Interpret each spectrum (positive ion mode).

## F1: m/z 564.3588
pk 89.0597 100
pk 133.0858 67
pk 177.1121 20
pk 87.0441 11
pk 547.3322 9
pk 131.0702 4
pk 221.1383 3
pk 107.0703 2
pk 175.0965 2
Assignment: Neutral formula C24H50O13 ([M+NH4]+); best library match dodecaethylene glycol, SMILES OCCOCCOCCOCCOCCOCCOCCOCCOCCOCCOCCOCCO. Eluted at 4.3 min.
Peak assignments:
87.0441 = C4H7O2+
89.0597 = C4H9O2+
131.0702 = C6H11O3+
133.0858 = C6H13O3+
175.0965 = C8H15O4+
177.1121 = C8H17O4+
221.1383 = C10H21O5+
547.3322 = C24H51O13+ (NH3 lost)

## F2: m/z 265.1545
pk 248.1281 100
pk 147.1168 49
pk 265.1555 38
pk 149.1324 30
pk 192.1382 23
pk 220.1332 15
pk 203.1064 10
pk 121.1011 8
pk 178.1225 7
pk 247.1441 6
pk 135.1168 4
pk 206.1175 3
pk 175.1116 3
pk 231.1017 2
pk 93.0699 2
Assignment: Ion formula C14H21N2O3+; adduct and structure open. Eluted at 4.1 min.
Peak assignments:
121.1011 = C9H13+
135.1168 = C10H15+
147.1168 = C11H15+
149.1324 = C11H17+
178.1225 = C11H16NO+ (C3H5NO2 lost)
192.1382 = C12H18NO+ (C2H3NO2 lost)
203.1064 = C13H15O2+ (CH6N2O lost)
220.1332 = C13H18NO2+ (CH3NO lost)
247.1441 = C14H19N2O2+ (H2O lost)
248.1281 = C14H18NO3+ (NH3 lost)
265.1555 = C14H21N2O3+ precursor

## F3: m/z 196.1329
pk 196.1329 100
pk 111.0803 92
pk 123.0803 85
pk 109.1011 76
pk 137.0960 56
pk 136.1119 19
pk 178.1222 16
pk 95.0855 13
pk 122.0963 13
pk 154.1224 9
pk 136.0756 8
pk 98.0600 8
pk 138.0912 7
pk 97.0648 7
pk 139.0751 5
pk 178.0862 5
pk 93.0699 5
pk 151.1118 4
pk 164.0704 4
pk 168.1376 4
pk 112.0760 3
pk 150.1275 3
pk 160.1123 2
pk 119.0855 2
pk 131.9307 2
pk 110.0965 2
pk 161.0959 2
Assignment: Ion formula C11H18NO2+; adduct and structure open. Eluted at 4.0 min.
Peak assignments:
93.0699 = C7H9+
95.0855 = C7H11+
97.0648 = C6H9O+ (C5H9NO lost)
98.0600 = C5H8NO+ (C6H10O lost)
109.1011 = C8H13+ (C3H5NO2 lost)
111.0803 = C7H11O+ (C4H7NO lost)
122.0963 = C8H12N+ (C3H6O2 lost)
123.0803 = C8H11O+ (C3H7NO lost)
136.0756 = C8H10NO+ (C3H8O lost)
136.1119 = C9H14N+ (C2H4O2 lost)
137.0960 = C9H13O+ (C2H5NO lost)
138.0912 = C8H12NO+ (C3H6O lost)
139.0751 = C8H11O2+ (C3H7N lost)
151.1118 = C10H15O+ (CH3NO lost)
154.1224 = C9H16NO+ (C2H2O lost)
168.1376 = C10H18NO+ (CO lost)
178.1222 = C11H16NO+ (H2O lost)
196.1329 = C11H18NO2+ precursor

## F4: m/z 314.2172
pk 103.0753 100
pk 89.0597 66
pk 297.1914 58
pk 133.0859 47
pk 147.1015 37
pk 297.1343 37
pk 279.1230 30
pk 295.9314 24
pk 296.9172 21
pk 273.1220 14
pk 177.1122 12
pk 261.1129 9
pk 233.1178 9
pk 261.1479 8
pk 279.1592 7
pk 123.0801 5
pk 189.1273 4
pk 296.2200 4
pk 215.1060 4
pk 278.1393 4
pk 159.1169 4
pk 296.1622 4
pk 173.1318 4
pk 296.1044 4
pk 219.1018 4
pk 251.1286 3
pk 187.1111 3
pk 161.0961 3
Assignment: C13H32NO7+; most likely C13H28O7 as [M+NH4]+. No structure assigned. Eluted at 3.6 min.
Peak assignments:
89.0597 = C4H9O2+
103.0753 = C5H11O2+
123.0801 = C8H11O+
133.0859 = C6H13O3+
147.1015 = C7H15O3+
297.1914 = C13H29O7+ (NH3 lost)
Ranked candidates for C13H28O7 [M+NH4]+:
hexaethylene glycol monomethyl ether, COCCOCCOCCOCCOCCOCCO: 0.46
not listed: 0.54

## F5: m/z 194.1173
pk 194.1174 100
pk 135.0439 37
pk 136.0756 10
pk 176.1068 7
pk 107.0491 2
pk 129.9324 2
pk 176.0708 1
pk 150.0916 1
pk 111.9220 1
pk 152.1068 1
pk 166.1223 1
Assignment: Ion formula C11H16NO2+; adduct and structure open. Eluted at 3.7 min.
Peak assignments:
107.0491 = C7H7O+ (C4H9NO lost)
135.0439 = C8H7O2+ (C3H9N lost)
136.0756 = C8H10NO+ (C3H6O lost)
176.1068 = C11H14NO+ (H2O lost)
194.1174 = C11H16NO2+ precursor
Ranked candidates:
isoproterenol, CC(C)NCC(O)c1ccc(O)c(O)c1 as [M+H-H2O]+: 0.14
2-phenyl-2-(propan-2-ylamino)acetic acid, CC(C)NC(C(=O)O)c1ccccc1 as [M+H]+: 0.06
(4-carboxyphenyl)methyl-trimethylazanium, C[N+](C)(C)Cc1ccc(C(=O)O)cc1 as [M]+: 0.05
2-phenyl-2-(propylamino)acetic acid, CCCNC(C(=O)O)c1ccccc1 as [M+H]+: 0.04
not listed: 0.71

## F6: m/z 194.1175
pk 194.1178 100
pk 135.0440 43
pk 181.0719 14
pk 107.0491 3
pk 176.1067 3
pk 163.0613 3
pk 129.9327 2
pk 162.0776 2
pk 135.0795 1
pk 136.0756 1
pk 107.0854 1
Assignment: Ion formula C11H16NO2+; adduct and structure open. Eluted at 4.2 min.
Peak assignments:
107.0491 = C7H7O+ (C4H9NO lost)
135.0440 = C8H7O2+ (C3H9N lost)
176.1067 = C11H14NO+ (H2O lost)
194.1178 = C11H16NO2+ precursor

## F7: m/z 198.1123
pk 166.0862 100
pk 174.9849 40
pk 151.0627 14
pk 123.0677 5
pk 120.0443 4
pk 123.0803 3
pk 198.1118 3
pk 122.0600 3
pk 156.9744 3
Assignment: C10H16NO3+; most likely C10H15NO3 as [M+H]+. No structure assigned. Eluted at 4.2 min.
Peak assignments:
151.0627 = C8H9NO2+•
166.0862 = C9H12NO2+ (CH4O lost)
198.1118 = C10H16NO3+ precursor

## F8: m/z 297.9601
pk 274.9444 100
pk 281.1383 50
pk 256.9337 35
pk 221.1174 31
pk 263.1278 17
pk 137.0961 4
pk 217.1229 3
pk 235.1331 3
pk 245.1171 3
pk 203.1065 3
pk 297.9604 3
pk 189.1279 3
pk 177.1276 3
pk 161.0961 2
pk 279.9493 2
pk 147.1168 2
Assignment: Not annotated. Eluted at 4.5 min.

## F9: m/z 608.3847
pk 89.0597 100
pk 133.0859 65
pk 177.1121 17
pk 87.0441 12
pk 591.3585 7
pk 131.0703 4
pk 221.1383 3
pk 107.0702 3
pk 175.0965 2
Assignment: [M+NH4]+ of C26H54O14. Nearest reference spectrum HO-PEG13-OH, OCCOCCOCCOCCOCCOCCOCCOCCOCCOCCOCCOCCOCCO; the fit is partial, so an isomer is as likely. Eluted at 4.4 min.
Peak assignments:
87.0441 = C4H7O2+
89.0597 = C4H9O2+
133.0859 = C6H13O3+
177.1121 = C8H17O4+
221.1383 = C10H21O5+

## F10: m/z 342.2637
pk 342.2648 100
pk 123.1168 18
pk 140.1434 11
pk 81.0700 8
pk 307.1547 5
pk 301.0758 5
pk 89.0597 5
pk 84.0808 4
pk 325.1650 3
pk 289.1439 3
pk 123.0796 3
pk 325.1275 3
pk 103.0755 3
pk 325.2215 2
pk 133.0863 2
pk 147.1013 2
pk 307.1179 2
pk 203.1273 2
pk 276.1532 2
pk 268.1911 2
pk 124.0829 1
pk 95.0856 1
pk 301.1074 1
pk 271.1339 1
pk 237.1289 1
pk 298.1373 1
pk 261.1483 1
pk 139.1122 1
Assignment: Ion formula C19H36NO4+; adduct and structure open. Class: Fatty Acyls. Eluted at 4.3 min.
Peak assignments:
81.0700 = C6H9+
84.0808 = C5H10N+
95.0856 = C7H11+
103.0755 = C5H11O2+
123.0796 = C8H11O+
123.1168 = C9H15+
139.1122 = C9H15O+
140.1434 = C9H18N+
147.1013 = C7H15O3+
203.1273 = C10H19O4+
268.1911 = C15H26NO3+ (C4H10O lost)
342.2648 = C19H36NO4+ precursor

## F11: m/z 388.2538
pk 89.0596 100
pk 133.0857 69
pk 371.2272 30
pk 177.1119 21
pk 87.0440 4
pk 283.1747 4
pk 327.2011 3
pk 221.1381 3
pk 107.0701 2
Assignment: Best structure, with high confidence: Octaethylene glycol, OCCOCCOCCOCCOCCOCCOCCOCCO (C16H34O9, [M+NH4]+). Class: Organooxygen compounds. Eluted at 3.5 min.
Peak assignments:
89.0596 = C4H9O2+
133.0857 = C6H13O3+
177.1119 = C8H17O4+
371.2272 = C16H35O9+ (NH3 lost)
Ranked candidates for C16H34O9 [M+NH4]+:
Octaethylene glycol, OCCOCCOCCOCCOCCOCCOCCOCCO: 0.91
not listed: 0.09

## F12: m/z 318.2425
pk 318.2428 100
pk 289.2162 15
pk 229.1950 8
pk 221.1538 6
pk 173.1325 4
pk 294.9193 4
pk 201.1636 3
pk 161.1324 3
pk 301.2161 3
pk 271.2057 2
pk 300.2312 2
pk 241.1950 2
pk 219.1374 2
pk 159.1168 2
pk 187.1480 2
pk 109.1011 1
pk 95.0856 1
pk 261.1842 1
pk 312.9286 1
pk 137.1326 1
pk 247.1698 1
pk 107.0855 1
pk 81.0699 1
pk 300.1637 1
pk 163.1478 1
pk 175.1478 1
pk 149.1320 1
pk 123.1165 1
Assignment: C20H32NO2+; most likely C20H31NO2 as [M+H]+. No structure assigned. Eluted at 3.7 min.
Peak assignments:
81.0699 = C6H9+
95.0856 = C7H11+
107.0855 = C8H11+
109.1011 = C8H13+
123.1165 = C9H15+
137.1326 = C10H17+
149.1320 = C11H17+
159.1168 = C12H15+
161.1324 = C12H17+
163.1478 = C12H19+
173.1325 = C13H17+
175.1478 = C13H19+
187.1480 = C14H19+
201.1636 = C15H21+
219.1374 = C14H19O2+ (C6H13N lost)
221.1538 = C14H21O2+ (C6H11N lost)
229.1950 = C17H25+ (C3H7NO2 lost)
241.1950 = C18H25+ (C2H7NO2 lost)
247.1698 = C16H23O2+ (C4H9N lost)
261.1842 = C17H25O2+ (C3H7N lost)
271.2057 = C19H27O+ (CH5NO lost)
289.2162 = C19H29O2+ (CH3N lost)
300.2312 = C20H30NO+ (H2O lost)
301.2161 = C20H29O2+ (NH3 lost)
318.2428 = C20H32NO2+ precursor

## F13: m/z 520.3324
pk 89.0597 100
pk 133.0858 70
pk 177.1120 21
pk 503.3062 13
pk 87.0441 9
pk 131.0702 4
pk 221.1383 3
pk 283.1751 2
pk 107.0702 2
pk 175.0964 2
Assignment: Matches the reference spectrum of undecaethylene glycol. Formula C22H46O12, ion [M+NH4]+, structure OCCOCCOCCOCCOCCOCCOCCOCCOCCOCCOCCO. (Organic oxygen compounds > Organooxygen compounds). Eluted at 4.1 min.
Peak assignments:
87.0441 = C4H7O2+
89.0597 = C4H9O2+
131.0702 = C6H11O3+
133.0858 = C6H13O3+
175.0964 = C8H15O4+
177.1120 = C8H17O4+
221.1383 = C10H21O5+
503.3062 = C22H47O12+ (NH3 lost)

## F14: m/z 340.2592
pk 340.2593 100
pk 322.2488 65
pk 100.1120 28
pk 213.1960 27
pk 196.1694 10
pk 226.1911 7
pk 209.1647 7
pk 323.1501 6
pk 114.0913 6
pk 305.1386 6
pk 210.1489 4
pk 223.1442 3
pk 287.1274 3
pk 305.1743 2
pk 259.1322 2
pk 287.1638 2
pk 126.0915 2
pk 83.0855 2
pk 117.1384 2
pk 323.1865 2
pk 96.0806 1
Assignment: C18H34N3O3+; most likely C18H33N3O3 as [M+H]+. No structure assigned. Eluted at 3.8 min.
Peak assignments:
100.1120 = C6H14N+
114.0913 = C6H12NO+
196.1694 = C12H22NO+
209.1647 = C12H21N2O+
210.1489 = C12H20NO2+
213.1960 = C12H25N2O+
223.1442 = C12H19N2O2+
226.1911 = C12H24N3O+
322.2488 = C18H32N3O2+ (H2O lost)
340.2593 = C18H34N3O3+ precursor
Ranked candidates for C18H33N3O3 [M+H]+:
O=C1CCCCCNC(=O)CCCCC(=O)NCCCCCCN1 (in silico): 0.17
O=C1CCCCCNC(=O)CCCCCNC(=O)CCCCCN1: 0.12
not listed: 0.71

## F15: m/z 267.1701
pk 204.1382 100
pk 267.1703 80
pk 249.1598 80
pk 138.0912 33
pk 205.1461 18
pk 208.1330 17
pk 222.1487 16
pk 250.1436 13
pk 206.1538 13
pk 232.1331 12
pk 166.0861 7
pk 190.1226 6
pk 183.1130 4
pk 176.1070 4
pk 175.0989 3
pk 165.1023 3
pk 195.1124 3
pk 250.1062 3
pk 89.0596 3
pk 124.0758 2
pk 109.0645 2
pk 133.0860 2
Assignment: Ion formula C14H23N2O3+; adduct and structure open. Eluted at 3.6 min.
Peak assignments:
138.0912 = C8H12NO+
166.0861 = C9H12NO2+
183.1130 = C9H15N2O2+ (C5H8O lost)
190.1226 = C12H16NO+ (C2H7NO2 lost)
204.1382 = C13H18NO+ (CH5NO2 lost)
205.1461 = C13H19NO+•
206.1538 = C13H20NO+ (CH3NO2 lost)
208.1330 = C12H18NO2+ (C2H5NO lost)
222.1487 = C13H20NO2+ (CH3NO lost)
232.1331 = C14H18NO2+ (H2O + NH3 lost)
249.1598 = C14H21N2O2+ (H2O lost)
250.1436 = C14H20NO3+ (NH3 lost)
267.1703 = C14H23N2O3+ precursor

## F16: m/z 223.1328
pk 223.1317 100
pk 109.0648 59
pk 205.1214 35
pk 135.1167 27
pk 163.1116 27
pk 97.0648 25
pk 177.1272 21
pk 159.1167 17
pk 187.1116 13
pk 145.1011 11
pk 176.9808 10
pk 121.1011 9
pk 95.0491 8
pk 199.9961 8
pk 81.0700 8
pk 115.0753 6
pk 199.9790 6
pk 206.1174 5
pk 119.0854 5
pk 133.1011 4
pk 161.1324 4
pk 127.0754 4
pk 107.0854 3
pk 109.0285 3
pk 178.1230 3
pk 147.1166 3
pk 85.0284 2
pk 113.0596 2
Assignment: Ion formula C13H19O3+; adduct and structure open. Eluted at 4.2 min.
Peak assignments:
81.0700 = C6H9+
85.0284 = C4H5O2+
95.0491 = C6H7O+
97.0648 = C6H9O+
107.0854 = C8H11+
109.0285 = C6H5O2+
109.0648 = C7H9O+
115.0753 = C6H11O2+
119.0854 = C9H11+
121.1011 = C9H13+
127.0754 = C7H11O2+ (C6H8O lost)
133.1011 = C10H13+ (C3H6O3 lost)
135.1167 = C10H15+ (C3H4O3 lost)
145.1011 = C11H13+ (C2H6O3 lost)
147.1166 = C11H15+ (C2H4O3 lost)
159.1167 = C12H15+ (CH2O2 + H2O lost)
161.1324 = C12H17+ (CH2O3 lost)
163.1116 = C11H15O+ (C2H4O2 lost)
177.1272 = C12H17O+ (CH2O2 lost)
187.1116 = C13H15O+ (2 H2O lost)
205.1214 = C13H17O2+ (H2O lost)
223.1317 = C13H19O3+ precursor

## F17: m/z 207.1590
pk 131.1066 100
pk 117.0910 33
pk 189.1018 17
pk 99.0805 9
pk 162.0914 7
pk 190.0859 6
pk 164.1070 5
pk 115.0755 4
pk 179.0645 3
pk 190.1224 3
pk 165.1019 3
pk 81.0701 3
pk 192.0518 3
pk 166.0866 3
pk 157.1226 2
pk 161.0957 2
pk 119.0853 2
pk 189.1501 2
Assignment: C10H23O4+; most likely C10H22O4 as [M+H]+. No structure assigned. Class: Organooxygen compounds. Eluted at 4.3 min.
Peak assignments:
99.0805 = C6H11O+
117.0910 = C6H13O2+ (C4H10O2 lost)
131.1066 = C7H15O2+ (C3H8O2 lost)
Ranked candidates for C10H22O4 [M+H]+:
COCC(C)OCC(C)OCC(C)O: 0.08
3-[3-(3-methoxypropoxy)propoxy]propan-1-ol, COCCCOCCCOCCCO: 0.06
not listed: 0.86

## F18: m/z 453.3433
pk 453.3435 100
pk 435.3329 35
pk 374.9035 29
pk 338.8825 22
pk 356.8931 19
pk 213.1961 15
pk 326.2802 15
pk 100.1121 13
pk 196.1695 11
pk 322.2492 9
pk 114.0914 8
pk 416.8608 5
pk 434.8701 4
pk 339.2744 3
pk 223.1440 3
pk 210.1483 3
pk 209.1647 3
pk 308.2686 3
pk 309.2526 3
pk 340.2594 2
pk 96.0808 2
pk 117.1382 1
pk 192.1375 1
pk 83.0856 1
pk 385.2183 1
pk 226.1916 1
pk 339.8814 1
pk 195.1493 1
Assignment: C24H45N4O4+; most likely C24H44N4O4 as [M+H]+. No structure assigned. Eluted at 4.4 min.
Peak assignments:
96.0808 = C6H10N+
100.1121 = C6H14N+
114.0914 = C6H12NO+
196.1695 = C12H22NO+
209.1647 = C12H21N2O+
210.1483 = C12H20NO2+
213.1961 = C12H25N2O+
223.1440 = C12H19N2O2+
308.2686 = C18H34N3O+
309.2526 = C18H33N2O2+
322.2492 = C18H32N3O2+
326.2802 = C18H36N3O2+
339.2744 = C18H35N4O2+
340.2594 = C18H34N3O3+
435.3329 = C24H43N4O3+ (H2O lost)
453.3435 = C24H45N4O4+ precursor
Ranked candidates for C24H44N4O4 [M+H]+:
O=C1CCCCCNC(=O)CCCCCNC(=O)CCCCCNC(=O)CCCCCN1: 0.10
O=C1CCCCC(=O)NCCCCCCNC(=O)CCCCC(=O)NCCCCCCN1: 0.03
not listed: 0.87

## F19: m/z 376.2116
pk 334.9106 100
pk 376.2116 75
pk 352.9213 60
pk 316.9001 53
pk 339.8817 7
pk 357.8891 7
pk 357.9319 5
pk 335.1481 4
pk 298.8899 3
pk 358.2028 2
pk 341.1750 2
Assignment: No confident match or formula. Eluted at 3.9 min.

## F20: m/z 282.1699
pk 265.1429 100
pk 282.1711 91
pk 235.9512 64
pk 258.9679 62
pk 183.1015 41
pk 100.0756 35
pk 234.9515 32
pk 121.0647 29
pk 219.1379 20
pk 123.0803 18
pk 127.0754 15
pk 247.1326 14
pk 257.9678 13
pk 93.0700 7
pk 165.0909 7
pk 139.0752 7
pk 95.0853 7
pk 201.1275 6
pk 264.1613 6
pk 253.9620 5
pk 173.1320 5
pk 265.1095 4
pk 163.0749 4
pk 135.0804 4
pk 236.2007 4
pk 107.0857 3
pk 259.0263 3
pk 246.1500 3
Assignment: Ion formula C15H24NO4+; adduct and structure open. Eluted at 4.3 min.
Peak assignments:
93.0700 = C7H9+
95.0853 = C7H11+
100.0756 = C5H10NO+
121.0647 = C8H9O+
123.0803 = C8H11O+
127.0754 = C7H11O2+
135.0804 = C9H11O+
139.0752 = C8H11O2+
163.0749 = C10H11O2+
165.0909 = C10H13O2+
173.1320 = C13H17+
183.1015 = C10H15O3+ (C5H9NO lost)
201.1275 = C14H17O+ (CH7NO3 lost)
219.1379 = C14H19O2+ (CH5NO2 lost)
247.1326 = C15H19O3+ (H2O + NH3 lost)
265.1429 = C15H21O4+ (NH3 lost)
282.1711 = C15H24NO4+ precursor

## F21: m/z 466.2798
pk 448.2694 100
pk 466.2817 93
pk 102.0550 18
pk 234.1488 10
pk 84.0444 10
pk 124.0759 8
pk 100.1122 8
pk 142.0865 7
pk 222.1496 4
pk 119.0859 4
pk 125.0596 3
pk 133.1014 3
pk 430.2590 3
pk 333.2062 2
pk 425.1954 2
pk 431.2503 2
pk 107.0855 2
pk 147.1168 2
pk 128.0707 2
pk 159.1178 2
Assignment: Ion formula C25H40NO7+; adduct and structure open. Eluted at 4.1 min.
Peak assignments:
84.0444 = C4H6NO+
100.1122 = C6H14N+
102.0550 = C4H8NO2+
124.0759 = C7H10NO+
142.0865 = C7H12NO2+
222.1496 = C13H20NO2+
234.1488 = C14H20NO2+
448.2694 = C25H38NO6+ (H2O lost)
466.2817 = C25H40NO7+ precursor

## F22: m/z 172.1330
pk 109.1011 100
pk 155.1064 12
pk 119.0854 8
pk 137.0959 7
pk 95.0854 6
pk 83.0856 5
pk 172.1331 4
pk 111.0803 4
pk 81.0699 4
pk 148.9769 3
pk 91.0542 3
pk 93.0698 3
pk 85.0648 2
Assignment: C9H18NO2+; most likely C9H14O2 as [M+NH4]+. No structure assigned. Eluted at 4.0 min.
Peak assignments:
81.0699 = C6H9+ (C3H9NO2 lost)
83.0856 = C6H11+ (C3H7NO2 lost)
95.0854 = C7H11+ (C2H7NO2 lost)
109.1011 = C8H13+ (CH5NO2 lost)
111.0803 = C7H11O+ (C2H7NO lost)
119.0854 = C9H11+ (2 H2O + NH3 lost)
137.0959 = C9H13O+ (H2O + NH3 lost)
155.1064 = C9H15O2+ (NH3 lost)
172.1331 = C9H18NO2+ precursor

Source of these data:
Source given for the study: environmental samples
MS platform: Q Exactive
Method: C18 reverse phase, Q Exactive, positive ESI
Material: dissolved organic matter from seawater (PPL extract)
Extract: solid phase extraction (PPL), methanol
Study: Lab ETNP 2017 and 2018
Accession: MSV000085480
